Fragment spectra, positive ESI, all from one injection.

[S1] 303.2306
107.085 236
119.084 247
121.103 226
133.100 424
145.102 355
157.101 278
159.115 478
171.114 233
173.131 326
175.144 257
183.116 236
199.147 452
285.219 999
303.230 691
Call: The ion is C20H31O2+. RT = 2.5 min.
Assigned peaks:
  107.085 C8H11+
  119.084 C9H11+
  121.103 C9H13+
  133.100 C10H13+
  145.102 C11H13+
  157.101 C12H13+
  173.131 C13H17+
  199.147 C15H19+
  285.219 C20H29O+
  303.230 C20H31O2+ (precursor)

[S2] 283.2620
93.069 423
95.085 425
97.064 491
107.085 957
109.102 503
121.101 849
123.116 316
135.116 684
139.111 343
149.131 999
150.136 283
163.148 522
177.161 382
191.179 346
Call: Ion C18H35O2+, likely [M+H]+ of C18H34O2; structure open. RT = 2.6 min.
Assigned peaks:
  93.069 C7H9+
  95.085 C7H11+
  97.064 C6H9O+
  107.085 C8H11+
  109.102 C8H13+
  121.101 C9H13+
  123.116 C9H15+
  135.116 C10H15+
  139.111 C9H15O+
  149.131 C11H17+

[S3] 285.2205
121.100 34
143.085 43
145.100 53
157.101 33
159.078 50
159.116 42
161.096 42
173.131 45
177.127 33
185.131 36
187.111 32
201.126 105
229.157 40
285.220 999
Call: The ion is C20H29O+. RT = 2.8 min.
Assigned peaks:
  121.100 C9H13+
  143.085 C11H11+
  145.100 C11H13+
  157.101 C12H13+
  159.116 C12H15+
  161.096 C11H13O+
  173.131 C13H17+
  177.127 C12H17O+
  185.131 C14H17+
  187.111 C13H15O+
  201.126 C14H17O+
  229.157 C16H21O+
  285.220 C20H29O+ (precursor)

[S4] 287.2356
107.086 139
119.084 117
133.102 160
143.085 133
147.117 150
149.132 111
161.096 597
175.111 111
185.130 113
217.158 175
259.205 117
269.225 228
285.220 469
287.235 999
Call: The ion is C20H31O+. RT = 2.9 min.
Assigned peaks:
  107.086 C8H11+
  133.102 C10H13+
  143.085 C11H11+
  147.117 C11H15+
  149.132 C11H17+
  161.096 C11H13O+
  175.111 C12H15O+
  185.130 C14H17+
  217.158 C15H21O+
  259.205 C18H27O+
  269.225 C20H29+
  287.235 C20H31O+ (precursor)

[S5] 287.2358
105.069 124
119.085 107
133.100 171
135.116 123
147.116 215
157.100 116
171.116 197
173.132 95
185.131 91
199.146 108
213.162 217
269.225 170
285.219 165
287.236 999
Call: The ion is C20H31O+. RT = 2.9 min.
Assigned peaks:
  105.069 C8H9+
  119.085 C9H11+
  133.100 C10H13+
  135.116 C10H15+
  147.116 C11H15+
  157.100 C12H13+
  171.116 C13H15+
  173.132 C13H17+
  185.131 C14H17+
  213.162 C16H21+
  269.225 C20H29+
  287.236 C20H31O+ (precursor)

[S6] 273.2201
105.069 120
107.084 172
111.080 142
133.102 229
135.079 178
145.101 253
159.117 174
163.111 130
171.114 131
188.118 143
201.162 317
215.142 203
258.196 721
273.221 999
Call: The ion is C19H29O+. RT = 3.0 min.
Assigned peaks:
  105.069 C8H9+
  107.084 C8H11+
  111.080 C7H11O+
  133.102 C10H13+
  135.079 C9H11O+
  145.101 C11H13+
  159.117 C12H15+
  163.111 C11H15O+
  215.142 C15H19O+
  273.221 C19H29O+ (precursor)

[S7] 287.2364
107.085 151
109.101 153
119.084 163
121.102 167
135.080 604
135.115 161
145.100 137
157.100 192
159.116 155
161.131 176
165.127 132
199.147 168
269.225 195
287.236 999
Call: The ion is C20H31O+. RT = 3.0 min.
Assigned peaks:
  107.085 C8H11+
  109.101 C8H13+
  119.084 C9H11+
  121.102 C9H13+
  135.080 C9H11O+
  135.115 C10H15+
  145.100 C11H13+
  157.100 C12H13+
  159.116 C12H15+
  161.131 C12H17+
  165.127 C11H17O+
  199.147 C15H19+
  269.225 C20H29+
  287.236 C20H31O+ (precursor)

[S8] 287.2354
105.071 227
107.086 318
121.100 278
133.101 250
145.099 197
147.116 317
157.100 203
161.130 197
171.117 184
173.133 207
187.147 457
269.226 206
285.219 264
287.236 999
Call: The ion is C20H31O+. RT = 3.1 min.
Assigned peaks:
  105.071 C8H9+
  107.086 C8H11+
  121.100 C9H13+
  133.101 C10H13+
  147.116 C11H15+
  157.100 C12H13+
  171.117 C13H15+
  173.133 C13H17+
  187.147 C14H19+
  269.226 C20H29+
  287.236 C20H31O+ (precursor)

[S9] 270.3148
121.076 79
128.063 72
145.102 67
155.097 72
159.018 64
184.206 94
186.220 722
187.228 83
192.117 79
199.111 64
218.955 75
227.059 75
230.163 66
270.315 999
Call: The ion is C18H40N+. Class: Organonitrogen compounds. RT = 6.2 min.
Assigned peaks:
  184.206 C12H26N+
  186.220 C12H28N+
  270.315 C18H40N+ (precursor)

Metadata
Mass spectrometer: maXis
Study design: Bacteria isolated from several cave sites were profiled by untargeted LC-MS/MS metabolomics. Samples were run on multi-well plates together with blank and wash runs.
Run type: blank
Dataset: Cave Bacteria Metabolic Profiling
